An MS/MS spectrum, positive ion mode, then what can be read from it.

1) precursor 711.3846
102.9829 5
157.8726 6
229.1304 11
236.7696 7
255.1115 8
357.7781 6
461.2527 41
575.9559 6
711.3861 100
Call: No confident match or formula. RT 4.1 min.

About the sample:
Organism or sample type: Stachytarpheta cayennensis
Mass spectrometer: Q Exactive
Preparation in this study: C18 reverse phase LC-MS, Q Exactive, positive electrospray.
Latitude and longitude as deposited: 21.65 N, 158.07 W
Method: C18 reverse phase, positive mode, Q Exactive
Material: plant
Extract: methanol-water (4:1)
Project: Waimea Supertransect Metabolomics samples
